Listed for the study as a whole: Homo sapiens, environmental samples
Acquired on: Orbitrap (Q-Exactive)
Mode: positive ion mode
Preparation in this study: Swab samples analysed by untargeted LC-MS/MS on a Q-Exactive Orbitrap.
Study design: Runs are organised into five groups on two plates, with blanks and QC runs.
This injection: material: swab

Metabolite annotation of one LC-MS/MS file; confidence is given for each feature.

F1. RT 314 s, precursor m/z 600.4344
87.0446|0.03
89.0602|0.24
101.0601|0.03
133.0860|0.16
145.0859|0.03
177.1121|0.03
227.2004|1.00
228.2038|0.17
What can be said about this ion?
C29H62NO11+; most likely C29H58O11 as [M+NH4]+. No structure assigned. (p = 0.98).
Chance of each structure for C29H58O11 [M+NH4]+: CCCCCCCCCCCC(=O)OCCOCCOCCOCCOCC(O)COCCOCCOCCO (in silico) 0.05 | CCCCCCCCCCCC(=O)OCCOCC(O)COCCOCCOCCOCCOCCOCCO (in silico) 0.04 | CCCCCCCCCCCC(=O)OCCOCCOCCOCCOCCOCCOCCOCC(O)CO (in silico) 0.03 | CCCCCCCCCCCC(=O)OCCOCCOCCOCC(O)COCCOCCOCCOCCO (in silico) 0.03 | not listed 0.85
Fragment ions: 89.0602: C4H9O2+ | 133.0860: C6H13O3+ | 227.2004: C14H27O2+

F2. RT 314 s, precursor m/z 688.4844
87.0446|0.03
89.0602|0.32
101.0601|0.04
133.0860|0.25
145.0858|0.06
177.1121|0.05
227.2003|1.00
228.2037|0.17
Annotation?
C33H70NO13+; most likely C33H66O13 as [M+NH4]+. No structure assigned. (p = 0.99).
Chance of each structure for C33H66O13 [M+NH4]+: CCCCCCCCCCCC(=O)OCCOCCOCCOCCOCCOCC(O)COCCOCCOCCOCCO (in silico) 0.09 | CCCCCCCCCCCC(=O)OCCOCCOCCOCCOCCOCCOCCOCCOCCOCC(O)CO (in silico) 0.05 | not listed 0.86
Fragment ions: 89.0602: C4H9O2+ | 101.0601: C5H9O2+ | 133.0860: C6H13O3+ | 145.0858: C7H13O3+ | 177.1121: C8H17O4+ | 227.2003: C14H27O2+

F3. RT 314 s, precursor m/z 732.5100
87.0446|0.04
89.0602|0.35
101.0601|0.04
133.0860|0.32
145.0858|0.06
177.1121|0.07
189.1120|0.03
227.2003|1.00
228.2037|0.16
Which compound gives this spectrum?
C35H74NO14+; most likely C35H70O14 as [M+NH4]+. No structure assigned. (p = 0.98).
Chance of each structure for C35H70O14 [M+NH4]+: CCCCCCCCCCCC(=O)OCCOCCOCCOCCOCCOCCOCCOCCOCCOCCOCC(O)CO (in silico) 0.06 | CCCCCCCCCCCC(=O)OCCOCCOCCOCCOCCOCCOCC(O)COCCOCCOCCOCCO (in silico) 0.05 | CCCCCCCCCCCC(=O)OCCOCC(O)COCCOCCOCCOCCOCCOCCOCCOCCOCCO (in silico) 0.04 | not listed 0.85
Fragment ions: 87.0446: C4H7O2+ | 89.0602: C4H9O2+ | 101.0601: C5H9O2+ | 133.0860: C6H13O3+ | 145.0858: C7H13O3+ | 177.1121: C8H17O4+ | 227.2003: C14H27O2+

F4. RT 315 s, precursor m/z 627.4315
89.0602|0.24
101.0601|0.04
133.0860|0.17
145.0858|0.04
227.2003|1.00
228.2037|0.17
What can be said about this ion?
The ion is C31H63O12+. Another ion of the same compound would help confirm this. (p = 0.95).
Fragment ions: 89.0602: C4H9O2+ | 101.0601: C5H9O2+ | 133.0860: C6H13O3+ | 145.0858: C7H13O3+ | 227.2003: C14H27O2+

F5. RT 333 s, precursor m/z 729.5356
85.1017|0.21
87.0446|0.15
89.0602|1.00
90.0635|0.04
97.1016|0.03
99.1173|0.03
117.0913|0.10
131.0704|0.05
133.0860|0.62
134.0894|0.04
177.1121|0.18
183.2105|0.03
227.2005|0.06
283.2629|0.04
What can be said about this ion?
The ion is C37H77O13+. Likely class: Organooxygen compounds. (p = 0.96).
Fragment ions: 85.1017: C6H13+ | 87.0446: C4H7O2+ | 89.0602: C4H9O2+ | 117.0913: C6H13O2+ | 131.0704: C6H11O3+ | 133.0860: C6H13O3+ | 177.1121: C8H17O4+ | 227.2005: C14H27O2+

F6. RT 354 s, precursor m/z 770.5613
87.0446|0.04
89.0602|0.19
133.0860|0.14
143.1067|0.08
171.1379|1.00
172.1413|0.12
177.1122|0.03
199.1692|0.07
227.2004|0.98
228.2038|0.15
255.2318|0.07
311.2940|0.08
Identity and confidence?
C39H80NO13+; most likely C39H76O13 as [M+NH4]+. No structure assigned. (p = 0.98).
Chance of each structure for C39H76O13 [M+NH4]+: CCCCCCCCCCCC(=O)OCCOCCOCCOCCOCCOCCOCCOCCOCCOCCOC(=O)CCCCCC 0.14 | CCCCCCCCCCC(=O)OCCOCCOCCOCCOCCOCCOCCOCCOCCOCCOC(=O)CCCCCCC (in silico) 0.06 | not listed 0.80
Fragment ions: 87.0446: C4H7O2+ | 89.0602: C4H9O2+ | 133.0860: C6H13O3+ | 143.1067: C8H15O2+ | 171.1379: C10H19O2+ | 199.1692: C12H23O2+ | 227.2004: C14H27O2+ | 255.2318: C16H31O2+ | 311.2940: C20H39O2+
